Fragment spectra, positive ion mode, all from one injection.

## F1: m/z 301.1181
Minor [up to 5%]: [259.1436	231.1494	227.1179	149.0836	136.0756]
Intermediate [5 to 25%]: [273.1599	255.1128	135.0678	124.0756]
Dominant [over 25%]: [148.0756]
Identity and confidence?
Likely formula C16H16N2O4 ([M+H]+, ion C16H17N2O4+). Estimated probability 0.86. Retention time: 3.5 min.
Annotated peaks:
124.0756: C7H10NO+ (C9H7NO3 lost)
148.0756: C9H10NO+ (C7H7NO3 lost)
255.1128: C15H15N2O2+ (CH2O2 lost)

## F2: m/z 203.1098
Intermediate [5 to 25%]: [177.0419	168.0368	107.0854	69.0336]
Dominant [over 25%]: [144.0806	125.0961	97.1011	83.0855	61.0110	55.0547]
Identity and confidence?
The ion is C10H19O2S+. Estimated probability 0.98. Retention time: 3.3 min.
Annotated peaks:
55.0547: C4H7+ (C6H12O2S lost)
61.0110: C2H5S+ (C8H14O2 lost)
69.0336: C4H5O+ (C6H14OS lost)
83.0855: C6H11+ (C4H8O2S lost)
97.1011: C7H13+ (C3H6O2S lost)
107.0854: C8H11+ (C2H8O2S lost)
125.0961: C8H13O+ (C2H6OS lost)

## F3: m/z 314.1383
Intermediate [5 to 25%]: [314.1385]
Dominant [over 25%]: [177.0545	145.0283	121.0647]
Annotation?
feruloyltyramine, C18H19NO4, [M+H]+, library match (level 2). SMILES c1cc(CCNC(=O)C=Cc2ccc(O)c(OC)c2)ccc1O. Compound class: Benzenoids / Phenols. Retention time: 3.5 min.
Annotated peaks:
121.0647: C8H9O+ (piece *CCc1ccc(O)cc1)
145.0283: C9H5O2+ (C9H15NO2 lost)
177.0545: C10H9O3+ feruloyl acylium
314.1385: C18H20NO4+ (precursor)

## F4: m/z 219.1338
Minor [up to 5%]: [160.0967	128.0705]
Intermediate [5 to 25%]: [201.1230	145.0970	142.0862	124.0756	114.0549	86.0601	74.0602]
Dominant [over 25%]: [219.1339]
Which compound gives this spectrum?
The ion is C9H19N2O4+. Estimated probability 1.00. Retention time: 0.3 min.
Annotated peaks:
74.0602: C3H8NO+ (C6H11NO3 lost)
86.0601: C4H8NO+ (C5H11NO3 lost)
114.0549: C5H8NO2+ (C4H11NO2 lost)
124.0756: C7H10NO+ (C2H9NO3 lost)
128.0705: C6H10NO2+ (C3H9NO2 lost)
142.0862: C7H12NO2+ (C2H7NO2 lost)
145.0970: C6H13N2O2+ (C3H6O2 lost)
160.0967: C7H14NO3+ (C2H5NO lost)
201.1230: C9H17N2O3+ (H2O lost)
219.1339: C9H19N2O4+ (precursor)

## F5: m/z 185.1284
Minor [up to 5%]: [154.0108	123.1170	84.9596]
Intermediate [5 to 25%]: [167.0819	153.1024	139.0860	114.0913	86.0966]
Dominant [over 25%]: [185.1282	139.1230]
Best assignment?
The ion is C9H17N2O2+. Class: Carboxylic acids and derivatives. Estimated probability 0.97. Retention time: 0.5 min.
Annotated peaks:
86.0966: C5H12N+ (C4H5NO2 lost)
114.0913: C6H12NO+ (C3H5NO lost)
139.0860: C7H11N2O+ (C2H6O lost)
139.1230: C8H15N2+ (CH2O2 lost)
153.1024: C8H13N2O+ (CH4O lost)
185.1282: C9H17N2O2+ (precursor)

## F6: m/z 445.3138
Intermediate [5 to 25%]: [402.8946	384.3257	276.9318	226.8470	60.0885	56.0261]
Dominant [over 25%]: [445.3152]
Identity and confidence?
No confident match or formula. Retention time: 3.3 min.

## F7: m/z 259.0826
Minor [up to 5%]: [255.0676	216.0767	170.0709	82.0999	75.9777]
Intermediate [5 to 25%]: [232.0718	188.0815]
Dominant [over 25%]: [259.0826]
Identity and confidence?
Likely formula C12H10N4O3 ([M+H]+, ion C12H11N4O3+). Class: Pteridines and derivatives. Estimated probability 0.96. Retention time: 2.4 min.
Annotated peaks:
170.0709: C10H8N3+ (C2H3NO3 lost)
188.0815: C10H10N3O+ (C2HNO2 lost)
216.0767: C11H10N3O2+ (HNCO lost)
232.0718: C11H10N3O3+ (HCN lost)
259.0826: C12H11N4O3+ (precursor)
Candidates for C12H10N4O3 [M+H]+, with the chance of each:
8-methoxy-7-methyl-1H-benzo[g]pteridine-2,4-dione, COc1cc2nc3[nH]c(=O)[nH]c(=O)c3nc2cc1C (0.09)
11-hydroxylumichrome, Cc1cc2nc3[nH]c(=O)[nH]c(=O)c3nc2cc1CO (0.07)
something else (0.84)

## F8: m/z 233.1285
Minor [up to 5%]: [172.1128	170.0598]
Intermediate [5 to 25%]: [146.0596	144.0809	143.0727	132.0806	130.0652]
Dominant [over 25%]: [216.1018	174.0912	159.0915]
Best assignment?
Putatively Tryptophan ethyl ester (C13H16N2O2, [M+H]+): c12ccccc1c(CC(N)C(=O)OCC)c[nH]2. Belongs to Organic acids and derivatives > Carboxylic acids and derivatives. Retention time: 3.0 min.
Annotated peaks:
130.0652: C9H8N+ indolylmethyl (quinolinium)
132.0806: C9H10N+ (piece *Cc1c[nH]c2ccccc12)
143.0727: C10H9N+•
144.0809: C10H10N+ (C3H7NO2 lost)
146.0596: C9H8NO+ (C4H9NO lost)
159.0915: C10H11N2+ tryptophan immonium
170.0598: C11H8NO+ (C2H9NO lost)
172.1128: C12H14N+ (CH3NO2 lost)
174.0912: C11H12NO+ (C2H5NO lost)
216.1018: C13H14NO2+ (NH3 lost)

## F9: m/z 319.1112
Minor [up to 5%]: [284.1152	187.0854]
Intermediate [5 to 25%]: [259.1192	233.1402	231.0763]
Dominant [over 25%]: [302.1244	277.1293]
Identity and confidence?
Unassigned. Retention time: 2.0 min.

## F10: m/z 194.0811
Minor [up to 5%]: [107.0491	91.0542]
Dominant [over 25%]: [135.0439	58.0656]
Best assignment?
The ion is C10H12NO3+. Estimated probability 0.99. Retention time: 2.1 min.
Annotated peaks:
58.0656: C3H8N+ (C7H4O3 lost)
91.0542: C7H7+ (C3H5NO3 lost)
107.0491: C7H7O+ (C3H5NO2 lost)
135.0439: C8H7O2+ (C2H5NO lost)
Candidates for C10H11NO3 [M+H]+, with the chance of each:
Phenylacetylglycine, O=C(O)CNC(=O)Cc1ccccc1 (0.22)
something else (0.78)

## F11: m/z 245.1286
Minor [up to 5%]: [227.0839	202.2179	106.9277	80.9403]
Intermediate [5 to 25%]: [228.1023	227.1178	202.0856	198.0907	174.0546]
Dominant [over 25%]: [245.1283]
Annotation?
Likely formula C14H16N2O2 ([M+H]+, ion C14H17N2O2+). Estimated probability 0.81. Retention time: 2.4 min.
Annotated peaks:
174.0546: C10H8NO2+ (C4H9N lost)
198.0907: C13H12NO+ (CH5NO lost)
202.0856: C12H12NO2+ (C2H5N lost)
227.1178: C14H15N2O+ (H2O lost)
228.1023: C14H14NO2+ (NH3 lost)
245.1283: C14H17N2O2+ (precursor)

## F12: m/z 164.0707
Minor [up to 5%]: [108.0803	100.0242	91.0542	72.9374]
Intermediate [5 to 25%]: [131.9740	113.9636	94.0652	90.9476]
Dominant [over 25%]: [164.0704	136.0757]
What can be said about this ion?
The ion is C9H10NO2+. Estimated probability 0.98. Retention time: 3.7 min.
Annotated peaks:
94.0652: C6H8N+ (C3H2O2 lost)
108.0803: C7H10N+ (C2O2 lost)
136.0757: C8H10NO+ (CO lost)
164.0704: C9H10NO2+ (precursor)
Candidates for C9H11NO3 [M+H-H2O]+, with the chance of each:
Tyrosine, NC(Cc1ccc(O)cc1)C(=O)O (0.15)
2-(2-imino-6-oxocyclohexylidene)propanoic acid, CC(C(=O)O)=C1C(=N)CCCC1=O (0.05)
CC(=O)c1c(CO)cnc(C)c1O (0.04)
3-Hydroxyphenylalanine, NC(Cc1cccc(O)c1)C(=O)O (0.03)
something else (0.73)

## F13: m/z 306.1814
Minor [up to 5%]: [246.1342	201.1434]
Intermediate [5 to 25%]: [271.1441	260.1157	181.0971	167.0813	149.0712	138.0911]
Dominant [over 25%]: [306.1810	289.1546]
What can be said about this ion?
Ion formula probably C16H24N3O3+. Estimated probability 0.86. Retention time: 2.9 min.
Annotated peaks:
138.0911: C8H12NO+ (C8H12N2O2 lost)
149.0712: C8H9N2O+ (C8H15NO2 lost)
167.0813: C8H11N2O2+ (C8H13NO lost)
181.0971: C9H13N2O2+ (C7H11NO lost)
260.1157: C14H16N2O3+•
271.1441: C16H19N2O2+ (H2O + NH3 lost)
289.1546: C16H21N2O3+ (NH3 lost)
306.1810: C16H24N3O3+ (precursor)

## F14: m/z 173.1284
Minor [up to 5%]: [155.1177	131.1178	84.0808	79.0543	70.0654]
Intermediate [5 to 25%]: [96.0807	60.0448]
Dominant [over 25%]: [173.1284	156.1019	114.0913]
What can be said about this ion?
Likely formula C8H16N2O2 ([M+H]+, ion C8H17N2O2+). Estimated probability 0.88. Retention time: 0.3 min.
Annotated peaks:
60.0448: C2H6NO+ (C6H11NO lost)
96.0807: C6H10N+ (C2H7NO2 lost)
114.0913: C6H12NO+ (C2H5NO lost)
131.1178: C6H15N2O+ (C2H2O lost)
155.1177: C8H15N2O+ (H2O lost)
156.1019: C8H14NO2+ (NH3 lost)
173.1284: C8H17N2O2+ (precursor)

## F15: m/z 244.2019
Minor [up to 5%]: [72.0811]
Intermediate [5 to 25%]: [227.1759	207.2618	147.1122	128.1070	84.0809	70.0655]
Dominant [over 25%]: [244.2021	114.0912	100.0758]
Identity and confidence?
The ion is C12H26N3O2+. Class: Carboxylic acids and derivatives. Estimated probability 1.00. Retention time: 0.4 min.
Annotated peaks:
70.0655: C4H8N+ (C8H18N2O2 lost)
72.0811: C4H10N+ (C8H16N2O2 lost)
84.0809: C5H10N+ (C7H16N2O2 lost)
100.0758: C5H10NO+ (C7H16N2O lost)
114.0912: C6H12NO+ (C6H14N2O lost)
128.1070: C7H14NO+ (C5H12N2O lost)
147.1122: C6H15N2O2+ (C6H11N lost)
227.1759: C12H23N2O2+ (NH3 lost)
244.2021: C12H26N3O2+ (precursor)

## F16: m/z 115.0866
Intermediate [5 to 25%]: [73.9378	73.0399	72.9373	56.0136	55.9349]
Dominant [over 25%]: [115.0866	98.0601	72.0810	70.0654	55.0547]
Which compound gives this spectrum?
The ion is C5H11N2O+. Estimated probability 1.00. Retention time: 0.3 min.
Annotated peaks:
55.0547: C4H7+ (CH4N2O lost)
56.0136: C2H2NO+ (C3H9N lost)
70.0654: C4H8N+ (CH3NO lost)
72.0810: C4H10N+ (HNCO lost)
73.0399: C2H5N2O+ (C3H6 lost)
98.0601: C5H8NO+ (NH3 lost)
115.0866: C5H11N2O+ (precursor)

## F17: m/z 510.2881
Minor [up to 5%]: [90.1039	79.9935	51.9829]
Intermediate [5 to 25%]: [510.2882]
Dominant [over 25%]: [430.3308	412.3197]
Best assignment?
The ion is C27H44NO6S+. Class: Steroids and steroid derivatives. Estimated probability 0.95. Retention time: 3.3 min.
Annotated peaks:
412.3197: C27H42NO2+ (H2O4S lost)
430.3308: C27H44NO3+ (SO3 lost)
510.2882: C27H44NO6S+ (precursor)

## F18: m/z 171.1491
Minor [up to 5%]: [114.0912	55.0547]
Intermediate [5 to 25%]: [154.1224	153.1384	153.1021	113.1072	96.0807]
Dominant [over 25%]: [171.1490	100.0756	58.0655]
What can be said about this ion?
The ion is C9H19N2O+. Estimated probability 0.99. Retention time: 0.3 min.
Annotated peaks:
55.0547: C4H7+ (C5H12N2O lost)
58.0655: C3H8N+ (C6H11NO lost)
96.0807: C6H10N+ (C3H9NO lost)
100.0756: C5H10NO+ (C4H9N lost)
113.1072: C6H13N2+ (C3H6O lost)
114.0912: C6H12NO+ (C3H7N lost)
153.1384: C9H17N2+ (H2O lost)
154.1224: C9H16NO+ (NH3 lost)
171.1490: C9H19N2O+ (precursor)

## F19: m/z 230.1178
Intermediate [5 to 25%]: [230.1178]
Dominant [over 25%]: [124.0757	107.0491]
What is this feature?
The ion is C14H16NO2+. Estimated probability 1.00. Retention time: 2.8 min.
Annotated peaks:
107.0491: C7H7O+ (C7H9NO lost)
124.0757: C7H10NO+ (C7H6O lost)
230.1178: C14H16NO2+ (precursor)

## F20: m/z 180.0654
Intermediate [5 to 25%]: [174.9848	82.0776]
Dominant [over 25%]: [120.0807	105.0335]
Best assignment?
Likely formula C9H9NO3 ([M+H]+, ion C9H10NO3+). Estimated probability 0.92. Retention time: 1.4 min.
Annotated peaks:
105.0335: C7H5O+ (C2H5NO2 lost)
Candidates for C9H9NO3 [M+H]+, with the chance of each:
Hippuric acid, O=C(O)CNC(=O)c1ccccc1 (0.38)
endo-N-Hydroxy-5-norbornene-2,3-dicarboximide, O=C1C2C3C=CC(C3)C2C(=O)N1O (0.06)
O=C(O)CNC=C1C=CC=CC1=O (0.04)
something else (0.52)

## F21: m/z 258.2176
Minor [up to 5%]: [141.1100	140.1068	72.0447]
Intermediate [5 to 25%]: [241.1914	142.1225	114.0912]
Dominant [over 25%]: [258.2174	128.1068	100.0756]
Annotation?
Likely formula C13H27N3O2 ([M+H]+, ion C13H28N3O2+). Estimated probability 0.86. Retention time: 0.5 min.
Annotated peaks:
100.0756: C5H10NO+ (C8H18N2O lost)
114.0912: C6H12NO+ (C7H16N2O lost)
128.1068: C7H14NO+ (C6H14N2O lost)
142.1225: C8H16NO+ (C5H12N2O lost)
241.1914: C13H25N2O2+ (NH3 lost)
258.2174: C13H28N3O2+ (precursor)
Candidates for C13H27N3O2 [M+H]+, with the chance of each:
CCCC(=O)NCCCCNCCCNC(C)=O (in silico) (0.12)
CCCC(=O)NCCCNCCCCNC(C)=O (in silico) (0.07)
something else (0.81)

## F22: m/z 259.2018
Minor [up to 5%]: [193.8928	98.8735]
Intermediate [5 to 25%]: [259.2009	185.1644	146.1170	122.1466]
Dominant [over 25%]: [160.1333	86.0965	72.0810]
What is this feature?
Likely formula C13H26N2O3 ([M+H]+, ion C13H27N2O3+). Class: Carboxylic acids and derivatives. Estimated probability 0.99. Retention time: 3.2 min.
Annotated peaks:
72.0810: C4H10N+ (C9H17NO3 lost)
86.0965: C5H12N+ (C8H15NO3 lost)
146.1170: C7H16NO2+ (C6H11NO lost)
160.1333: C8H18NO2+ (C5H9NO lost)
185.1644: C10H21N2O+ (C3H6O2 lost)
259.2009: C13H27N2O3+ (precursor)
Candidates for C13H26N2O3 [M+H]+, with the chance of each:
CCOC(=O)C(NC(=O)C(N)C(C)C)C(C)CC (in silico) (0.13)
something else (0.87)

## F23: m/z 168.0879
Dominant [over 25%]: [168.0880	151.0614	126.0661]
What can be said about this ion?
Likely formula C6H9N5O ([M+H]+, ion C6H10N5O+). Estimated probability 0.95. Retention time: 0.4 min.
Annotated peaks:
126.0661: C5H8N3O+ (CH2N2 lost)
151.0614: C6H7N4O+ (NH3 lost)
168.0880: C6H10N5O+ (precursor)

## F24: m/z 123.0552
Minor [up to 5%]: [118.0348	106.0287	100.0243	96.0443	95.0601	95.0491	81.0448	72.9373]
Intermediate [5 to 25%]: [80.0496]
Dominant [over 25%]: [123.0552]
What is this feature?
Nicotinamide, NC(=O)c1cccnc1; C6H6N2O, [M+H]+. No standard was run. Class: Pyridines and derivatives. Estimated probability 0.91. Retention time: 0.3 min.
Annotated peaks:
80.0496: C5H6N+ (HNCO lost)
81.0448: C4H5N2+ (C2H2O lost)
95.0601: C5H7N2+ (CO lost)
96.0443: C5H6NO+ (HCN lost)
106.0287: C6H4NO+ (NH3 lost)
123.0552: C6H7N2O+ (precursor)
Candidates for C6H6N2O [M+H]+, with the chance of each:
Nicotinamide, NC(=O)c1cccnc1 (0.91)
something else (0.09)

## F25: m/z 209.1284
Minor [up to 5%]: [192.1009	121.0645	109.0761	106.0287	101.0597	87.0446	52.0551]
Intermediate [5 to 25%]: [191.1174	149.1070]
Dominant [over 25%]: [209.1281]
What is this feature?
The ion is C11H17N2O2+. Estimated probability 0.99. Retention time: 0.5 min.
Annotated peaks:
87.0446: C4H7O2+ (C7H10N2 lost)
101.0597: C5H9O2+ (C6H8N2 lost)
106.0287: C6H4NO+ (C5H13NO lost)
109.0761: C6H9N2+ (C5H8O2 lost)
121.0645: C8H9O+ (C3H8N2O lost)
149.1070: C9H13N2+ (C2H4O2 lost)
191.1174: C11H15N2O+ (H2O lost)
192.1009: C11H14NO2+ (NH3 lost)
209.1281: C11H17N2O2+ (precursor)

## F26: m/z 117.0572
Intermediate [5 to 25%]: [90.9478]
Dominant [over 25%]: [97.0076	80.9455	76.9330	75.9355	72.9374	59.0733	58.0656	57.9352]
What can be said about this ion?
Unassigned. Retention time: 0.8 min.

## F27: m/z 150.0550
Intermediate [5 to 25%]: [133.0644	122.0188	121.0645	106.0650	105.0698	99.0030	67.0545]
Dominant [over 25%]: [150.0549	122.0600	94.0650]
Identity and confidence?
The ion is C8H8NO2+. Estimated probability 1.00. Retention time: 0.6 min.
Annotated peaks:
67.0545: C5H7+ (C3HNO2 lost)
94.0650: C6H8N+ (C2O2 lost)
106.0650: C7H8N+ (CO2 lost)
122.0600: C7H8NO+ (CO lost)
150.0549: C8H8NO2+ (precursor)
Candidates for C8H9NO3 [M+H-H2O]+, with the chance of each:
Pyridoxal, Cc1ncc(CO)c(C=O)c1O (0.41)
something else (0.59)

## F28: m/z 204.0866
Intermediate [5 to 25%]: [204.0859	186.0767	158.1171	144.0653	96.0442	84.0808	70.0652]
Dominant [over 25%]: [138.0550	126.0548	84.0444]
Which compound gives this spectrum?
Putatively N-acetylglucosamine (C8H15NO6, [M+H-H2O]+): CC(O)=NC1C(O)OC(CO)C(O)C1O. Compound class: Organic oxygen compounds / Organooxygen compounds. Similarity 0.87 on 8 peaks. Retention time: 0.5 min.
Annotated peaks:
84.0444: C4H6NO+ (C4H8O4 lost)
84.0808: C5H10N+ (C3H4O5 lost)
96.0442: C5H6NO+ (C3H8O4 lost)
126.0548: C6H8NO2+ (C2H6O3 lost)
138.0550: C7H8NO2+ (CH6O3 lost)
144.0653: C6H10NO3+ (C2H4O2 lost)
186.0767: C8H12NO4+ (H2O lost)
204.0859: C8H14NO5+ (precursor)

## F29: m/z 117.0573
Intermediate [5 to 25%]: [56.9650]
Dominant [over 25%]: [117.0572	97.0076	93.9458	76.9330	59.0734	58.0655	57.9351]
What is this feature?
Unknown. Retention time: 3.0 min.

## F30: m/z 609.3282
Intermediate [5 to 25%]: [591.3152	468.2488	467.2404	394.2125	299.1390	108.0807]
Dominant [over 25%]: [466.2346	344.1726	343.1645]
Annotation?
Likely formula C33H44N4O7 ([M+H]+, ion C33H45N4O7+). Class: Tetrapyrroles and derivatives. Estimated probability 0.98. Retention time: 3.6 min.
Annotated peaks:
108.0807: C7H10N+
299.1390: C17H19N2O3+
343.1645: C19H23N2O4+
344.1726: C19H24N2O4+•
394.2125: C23H28N3O3+
468.2488: C26H34N3O5+ (C7H11NO2 lost)

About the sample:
Source given for the study: environmental samples
Instrument: Q Exactive
Study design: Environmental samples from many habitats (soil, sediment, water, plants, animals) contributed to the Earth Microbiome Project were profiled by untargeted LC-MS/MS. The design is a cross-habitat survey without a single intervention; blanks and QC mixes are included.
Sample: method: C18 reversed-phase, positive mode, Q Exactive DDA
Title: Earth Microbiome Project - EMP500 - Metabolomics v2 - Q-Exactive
